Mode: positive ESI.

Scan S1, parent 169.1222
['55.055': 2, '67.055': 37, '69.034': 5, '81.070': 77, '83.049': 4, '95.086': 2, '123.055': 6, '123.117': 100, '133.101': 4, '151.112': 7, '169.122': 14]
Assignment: Composition C10H17O2+; not identified further. Estimated probability 1.00. Eluted at 234 s.
Fragment ions: 67.055 C5H7+; 69.034 C4H5O+; 81.070 C6H9+ loss of C4H8O2; 123.117 C9H15+ loss of CH2O2; 133.101 C10H13+ loss of 2 H2O; 151.112 C10H15O+ loss of H2O; 169.122 precursor

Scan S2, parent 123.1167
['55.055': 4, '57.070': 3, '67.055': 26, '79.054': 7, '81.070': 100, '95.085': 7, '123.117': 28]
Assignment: Composition C9H15+; not identified further. Estimated probability 1.00. Eluted at 235 s.
Fragment ions: 67.055 C5H7+ loss of C4H8; 79.054 C6H7+ loss of C3H8; 81.070 C6H9+ loss of C3H6; 95.085 C7H11+ loss of C2H4; 123.117 precursor

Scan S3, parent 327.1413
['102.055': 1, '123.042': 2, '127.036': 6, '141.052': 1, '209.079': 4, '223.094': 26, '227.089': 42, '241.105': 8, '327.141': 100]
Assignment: Likely formula C14H24O7 ([M+Na]+, ion C14H24NaO7+). Estimated probability 0.98. Eluted at 236 s.
Fragment ions: 123.042 C5H8NaO2+; 127.036 C4H8NaO3+; 209.079 C9H14NaO4+; 223.094 C10H16NaO4+; 227.089 C9H16NaO5+; 241.105 C10H18NaO5+ loss of C4H6O2; 327.141 precursor

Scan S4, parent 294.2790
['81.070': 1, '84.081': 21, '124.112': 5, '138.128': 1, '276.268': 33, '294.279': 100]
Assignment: Likely formula C19H35NO ([M+H]+, ion C19H36NO+). Estimated probability 0.81. Eluted at 243 s.
Fragment ions: 84.081 C5H10N+; 124.112 C8H14N+; 276.268 C19H34N+ loss of H2O; 294.279 precursor

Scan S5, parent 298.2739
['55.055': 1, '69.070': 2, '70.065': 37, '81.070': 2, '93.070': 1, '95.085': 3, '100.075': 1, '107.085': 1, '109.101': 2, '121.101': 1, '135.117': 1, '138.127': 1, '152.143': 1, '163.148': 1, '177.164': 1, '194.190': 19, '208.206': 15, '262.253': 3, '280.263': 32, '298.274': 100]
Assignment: Likely formula C18H35NO2 ([M+H]+, ion C18H36NO2+). Estimated probability 0.91. Eluted at 246 s.
Fragment ions: 69.070 C5H9+; 70.065 C4H8N+; 81.070 C6H9+; 95.085 C7H11+; 109.101 C8H13+; 194.190 C13H24N+; 208.206 C14H26N+ loss of C4H10O2; 262.253 C18H32N+ loss of 2 H2O; 280.263 C18H34NO+ loss of H2O; 298.274 precursor
Chance of each structure for C18H35NO2 [M+H]+: CC(=O)C(C)CCCCCCCCC1CCC(O)C(C)N1: 0.15; Lepadin D, CCCC(O)CCCCC1CCCC2NC(C)C(O)CC12: 0.11; CCC(=O)CCCCCCCCCC1CCC(O)C(C)N1: 0.03; none of these: 0.71

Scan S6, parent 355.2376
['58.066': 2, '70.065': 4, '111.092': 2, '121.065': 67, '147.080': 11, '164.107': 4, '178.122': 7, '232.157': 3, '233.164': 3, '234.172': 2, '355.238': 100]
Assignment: Likely formula C22H30N2O2 ([M+H]+, ion C22H31N2O2+). Estimated probability 0.96. Eluted at 251 s.
Fragment ions: 70.065 C4H8N+; 121.065 C8H9O+; 147.080 C10H11O+; 164.107 C10H14NO+; 178.122 C11H16NO+; 233.164 C14H21N2O+; 355.238 precursor

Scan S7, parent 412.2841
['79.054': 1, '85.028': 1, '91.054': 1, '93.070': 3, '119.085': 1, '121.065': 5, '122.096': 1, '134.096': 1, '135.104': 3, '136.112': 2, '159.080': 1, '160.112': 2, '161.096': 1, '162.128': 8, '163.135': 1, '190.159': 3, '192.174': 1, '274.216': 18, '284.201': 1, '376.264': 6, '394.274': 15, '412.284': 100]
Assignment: Composition C26H38NO3+; not identified further. Estimated probability 0.99. Eluted at 252 s.
Fragment ions: 91.054 C7H7+; 93.070 C7H9+; 119.085 C9H11+; 121.065 C8H9O+; 122.096 C8H12N+; 134.096 C9H12N+; 135.104 C9H13N+•; 136.112 C9H14N+; 159.080 C11H11O+; 160.112 C11H14N+; 161.096 C11H13O+; 162.128 C11H16N+; 190.159 C13H20N+; 192.174 C13H22N+; 274.216 C18H28NO+; 376.264 C26H34NO+ loss of 2 H2O; 394.274 C26H36NO2+ loss of H2O; 412.284 precursor

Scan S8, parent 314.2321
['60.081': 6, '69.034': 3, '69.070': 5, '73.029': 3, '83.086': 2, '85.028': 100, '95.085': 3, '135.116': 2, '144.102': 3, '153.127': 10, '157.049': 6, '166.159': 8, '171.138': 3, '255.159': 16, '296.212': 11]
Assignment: acylcarnitine; CAR 10:1; C17H31NO4; [M+H]+. Eluted at 258 s.
Fragment ions: 60.081 C3H10N+; 69.070 C5H9+; 85.028 C4H5O2+; 153.127 C10H17O+; 157.049 C7H9O4+; 166.159 C11H20N+; 255.159 C14H23O4+ loss of C3H9N

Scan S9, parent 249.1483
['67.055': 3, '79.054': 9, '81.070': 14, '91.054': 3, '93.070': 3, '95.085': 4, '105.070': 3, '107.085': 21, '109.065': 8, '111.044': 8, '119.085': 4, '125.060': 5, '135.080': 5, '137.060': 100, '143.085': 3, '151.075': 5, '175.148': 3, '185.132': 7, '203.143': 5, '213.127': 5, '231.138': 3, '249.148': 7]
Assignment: Likely formula C15H20O3 ([M+H]+, ion C15H21O3+). Estimated probability 0.79. Eluted at 260 s.
Fragment ions: 79.054 C6H7+; 81.070 C6H9+; 107.085 C8H11+; 109.065 C7H9O+; 111.044 C6H7O2+; 119.085 C9H11+; 125.060 C7H9O2+; 135.080 C9H11O+; 137.060 C8H9O2+; 151.075 C9H11O2+ loss of C6H10O; 185.132 C14H17+ loss of CH2O2 + H2O; 203.143 C14H19O+ loss of CH2O2; 213.127 C15H17O+ loss of 2 H2O; 249.148 precursor

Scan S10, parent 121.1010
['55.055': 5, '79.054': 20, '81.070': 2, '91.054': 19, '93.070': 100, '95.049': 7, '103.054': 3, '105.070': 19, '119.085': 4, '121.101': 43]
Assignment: Composition C9H13+; not identified further. Estimated probability 1.00. Eluted at 262 s.
Fragment ions: 55.055 C4H7+ loss of C5H6; 79.054 C6H7+ loss of C3H6; 91.054 C7H7+ loss of C2H6; 93.070 C7H9+ loss of C2H4; 105.070 C8H9+ loss of CH4; 121.101 precursor

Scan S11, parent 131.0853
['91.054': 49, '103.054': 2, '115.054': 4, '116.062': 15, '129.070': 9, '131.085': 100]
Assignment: Composition C10H11+; not identified further. Estimated probability 1.00. Eluted at 263 s.
Fragment ions: 91.054 C7H7+ loss of C3H4; 115.054 C9H7+ loss of CH4; 116.062 C9H8+•; 131.085 precursor

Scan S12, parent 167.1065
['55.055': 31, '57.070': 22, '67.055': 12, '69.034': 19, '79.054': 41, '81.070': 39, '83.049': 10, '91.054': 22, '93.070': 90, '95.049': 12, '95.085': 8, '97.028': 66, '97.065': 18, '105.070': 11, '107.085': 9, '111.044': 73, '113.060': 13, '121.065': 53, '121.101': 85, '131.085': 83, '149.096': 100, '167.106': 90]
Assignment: Composition C10H15O2+; not identified further. Estimated probability 0.99. Eluted at 264 s.
Fragment ions: 55.055 C4H7+; 57.070 C4H9+; 67.055 C5H7+; 69.034 C4H5O+ loss of C6H10O; 79.054 C6H7+ loss of C4H8O2; 81.070 C6H9+ loss of C4H6O2; 83.049 C5H7O+ loss of C5H8O; 91.054 C7H7+ loss of C3H8O2; 93.070 C7H9+ loss of C3H6O2; 95.049 C6H7O+ loss of C4H8O; 95.085 C7H11+ loss of C3H4O2; 97.028 C5H5O2+ loss of C5H10; 97.065 C6H9O+ loss of C4H6O; 105.070 C8H9+ loss of C2H6O2; 107.085 C8H11+ loss of C2H4O2; 111.044 C6H7O2+ loss of C4H8; 113.060 C6H9O2+ loss of C4H6; 121.065 C8H9O+ loss of C2H6O; 121.101 C9H13+ loss of CH2O2; 131.085 C10H11+ loss of 2 H2O; 149.096 C10H13O+ loss of H2O; 167.106 precursor

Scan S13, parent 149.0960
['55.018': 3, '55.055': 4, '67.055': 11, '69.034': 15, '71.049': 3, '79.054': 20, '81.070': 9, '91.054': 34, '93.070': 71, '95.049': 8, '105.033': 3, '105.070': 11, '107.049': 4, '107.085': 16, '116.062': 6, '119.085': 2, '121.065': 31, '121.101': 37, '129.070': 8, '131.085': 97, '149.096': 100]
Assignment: Composition C10H13O+; not identified further. Estimated probability 1.00. Eluted at 264 s.
Fragment ions: 55.055 C4H7+ loss of C6H6O; 67.055 C5H7+ loss of C5H6O; 69.034 C4H5O+ loss of C6H8; 79.054 C6H7+ loss of C4H6O; 81.070 C6H9+ loss of C4H4O; 91.054 C7H7+ loss of C3H6O; 93.070 C7H9+ loss of C3H4O; 95.049 C6H7O+ loss of C4H6; 105.070 C8H9+ loss of C2H4O; 107.049 C7H7O+ loss of C3H6; 107.085 C8H11+ loss of C2H2O; 121.065 C8H9O+ loss of C2H4; 121.101 C9H13+ loss of CO; 131.085 C10H11+ loss of H2O; 149.096 precursor

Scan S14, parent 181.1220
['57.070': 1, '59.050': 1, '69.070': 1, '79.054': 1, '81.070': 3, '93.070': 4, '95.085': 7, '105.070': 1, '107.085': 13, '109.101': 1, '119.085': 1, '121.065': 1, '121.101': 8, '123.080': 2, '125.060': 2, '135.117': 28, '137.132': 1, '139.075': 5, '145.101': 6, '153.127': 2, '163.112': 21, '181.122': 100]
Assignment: [M+H]+, C11H16O2, C1(=O)C=C2C(C)(C)CCCC2(C)O1, Dihydroactinidiolide [level 2]. Compound class: Organoheterocyclic compounds > Benzofurans. Eluted at 265 s.
Fragment ions: 57.070 C4H9+; 59.050 C3H7O+; 69.070 C5H9+; 79.054 C6H7+; 81.070 C6H9+; 93.070 C7H9+ loss of C4H8O2; 95.085 C7H11+ loss of C4H6O2; 105.070 C8H9+ loss of C3H8O2; 107.085 C8H11+ loss of C3H6O2; 109.101 C8H13+ loss of C3H4O2; 119.085 C9H11+ loss of C2H6O2; 121.065 C8H9O+ loss of C3H8O; 121.101 C9H13+ loss of C2H4O2; 123.080 C8H11O+ loss of C3H6O; 125.060 C7H9O2+ loss of C4H8; 135.117 C10H15+ loss of CH2O2; 137.132 C10H17+ loss of CO2; 139.075 C8H11O2+ loss of C3H6; 145.101 C11H13+ loss of 2 H2O; 153.127 C10H17O+ loss of CO; 163.112 C11H15O+ loss of H2O; 181.122 precursor

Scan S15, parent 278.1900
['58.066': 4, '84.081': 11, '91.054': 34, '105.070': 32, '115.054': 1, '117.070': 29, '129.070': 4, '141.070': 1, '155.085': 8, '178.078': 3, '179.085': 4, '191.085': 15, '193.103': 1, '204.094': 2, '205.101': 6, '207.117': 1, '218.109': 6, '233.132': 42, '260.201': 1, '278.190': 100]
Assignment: Putatively Amitriptyline (C20H23N, [M+H]+): CN(C)CCC=C1c2ccccc2CCc2ccccc21. (Benzenoids / Dibenzocycloheptenes). Eluted at 265 s.
Fragment ions: 58.066 C3H8N+ dimethyliminium; 84.081 C5H10N+; 91.054 C7H7+ benzyl/tropylium; 105.070 C8H9+; 115.054 C9H7+; 117.070 C9H9+; 129.070 C10H9+; 141.070 C11H9+; 155.085 C12H11+; 179.085 C14H11+ loss of C6H13N; 191.085 C15H11+ loss of C5H13N; 205.101 C16H13+ from *C=C1c2ccccc2CCc2ccccc21; 207.117 C16H15+ from *C=C1c2ccccc2CCc2ccccc21; 218.109 C17H14+•; 233.132 C18H17+ loss of C2H7N; 278.190 precursor

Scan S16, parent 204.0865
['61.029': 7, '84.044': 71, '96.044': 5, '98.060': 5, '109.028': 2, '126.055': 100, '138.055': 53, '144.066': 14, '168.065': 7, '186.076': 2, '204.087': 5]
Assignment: Level 2: N-acetylglucosamine | C8H15NO6 | [M+H-H2O]+ | CC(O)=NC1C(O)OC(CO)C(O)C1O. (Organooxygen compounds). Eluted at 268 s.
Fragment ions: 61.029 C2H5O2+; 84.044 C4H6NO+; 96.044 C5H6NO+; 98.060 C5H8NO+; 109.028 C6H5O2+ loss of C2H9NO3; 126.055 C6H8NO2+ loss of C2H6O3; 138.055 C7H8NO2+ loss of CH6O3; 144.066 C6H10NO3+ loss of C2H4O2; 168.065 C8H10NO3+ loss of 2 H2O; 186.076 C8H12NO4+ loss of H2O; 204.087 precursor

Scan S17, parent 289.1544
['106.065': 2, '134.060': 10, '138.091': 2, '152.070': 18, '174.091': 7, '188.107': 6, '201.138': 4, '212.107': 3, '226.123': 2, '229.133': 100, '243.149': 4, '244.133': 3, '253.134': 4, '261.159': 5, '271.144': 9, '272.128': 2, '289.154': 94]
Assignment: Likely formula C16H20N2O3 ([M+H]+, ion C16H21N2O3+). Estimated probability 0.85. Eluted at 269 s.
Fragment ions: 134.060 C8H8NO+; 152.070 C8H10NO2+; 174.091 C11H12NO+; 188.107 C12H14NO+; 201.138 C13H17N2+ loss of C3H4O3; 229.133 C14H17N2O+ loss of C2H4O2; 253.134 C16H17N2O+ loss of 2 H2O; 261.159 C15H21N2O2+ loss of CO; 271.144 C16H19N2O2+ loss of H2O; 289.154 precursor

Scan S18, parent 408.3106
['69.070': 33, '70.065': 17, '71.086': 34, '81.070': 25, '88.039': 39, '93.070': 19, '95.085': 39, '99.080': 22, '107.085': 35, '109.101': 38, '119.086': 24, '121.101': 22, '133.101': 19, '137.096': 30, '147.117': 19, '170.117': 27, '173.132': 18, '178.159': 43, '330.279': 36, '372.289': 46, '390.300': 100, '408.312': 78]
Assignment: Likely formula C24H41NO4 ([M+H]+, ion C24H42NO4+). Estimated probability 0.82. Eluted at 270 s.
Fragment ions: 69.070 C5H9+; 70.065 C4H8N+; 71.086 C5H11+; 81.070 C6H9+; 88.039 C3H6NO2+; 93.070 C7H9+; 95.085 C7H11+; 99.080 C6H11O+; 107.085 C8H11+; 109.101 C8H13+; 119.086 C9H11+; 121.101 C9H13+; 133.101 C10H13+; 137.096 C9H13O+; 147.117 C11H15+; 170.117 C9H16NO2+; 173.132 C13H17+; 178.159 C12H20N+; 330.279 C22H36NO+ loss of C2H6O3; 372.289 C24H38NO2+ loss of 2 H2O; 390.300 C24H40NO3+ loss of H2O; 408.312 precursor
Chance of each structure for C24H41NO4 [M+H]+: COC(=O)C(N)CCC1C(C)=CCC2C1(C)CCC1C(C)(C)C(O)C(O)CC12C (in silico): 0.19; none of these: 0.81

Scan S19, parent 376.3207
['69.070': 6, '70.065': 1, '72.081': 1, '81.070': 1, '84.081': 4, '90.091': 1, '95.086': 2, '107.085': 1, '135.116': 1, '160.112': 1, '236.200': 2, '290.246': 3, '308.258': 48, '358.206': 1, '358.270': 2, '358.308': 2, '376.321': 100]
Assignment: Composition C24H42NO2+; not identified further. Estimated probability 0.99. Eluted at 271 s.
Fragment ions: 69.070 C5H9+; 84.081 C5H10N+; 308.258 C19H34NO2+ loss of C5H8; 376.321 precursor

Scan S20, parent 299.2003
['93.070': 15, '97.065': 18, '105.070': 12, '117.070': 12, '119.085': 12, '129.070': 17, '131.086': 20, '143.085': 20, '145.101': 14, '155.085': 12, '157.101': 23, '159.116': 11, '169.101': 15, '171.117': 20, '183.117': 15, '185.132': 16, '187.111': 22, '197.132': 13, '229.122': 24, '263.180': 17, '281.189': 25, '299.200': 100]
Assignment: Composition C20H27O2+; not identified further. Estimated probability 1.00. Eluted at 272 s.
Fragment ions: 93.070 C7H9+; 97.065 C6H9O+; 105.070 C8H9+; 117.070 C9H9+; 119.085 C9H11+; 129.070 C10H9+; 131.086 C10H11+; 143.085 C11H11+; 145.101 C11H13+; 155.085 C12H11+; 157.101 C12H13+; 159.116 C12H15+; 169.101 C13H13+; 171.117 C13H15+; 183.117 C14H15+; 185.132 C14H17+; 187.111 C13H15O+; 197.132 C15H17+; 229.122 C15H17O2+ loss of C5H10; 263.180 C20H23+ loss of 2 H2O; 281.189 C20H25O+ loss of H2O; 299.200 precursor

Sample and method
Source given for the study: environmental samples
Instrument: Q Exactive
Study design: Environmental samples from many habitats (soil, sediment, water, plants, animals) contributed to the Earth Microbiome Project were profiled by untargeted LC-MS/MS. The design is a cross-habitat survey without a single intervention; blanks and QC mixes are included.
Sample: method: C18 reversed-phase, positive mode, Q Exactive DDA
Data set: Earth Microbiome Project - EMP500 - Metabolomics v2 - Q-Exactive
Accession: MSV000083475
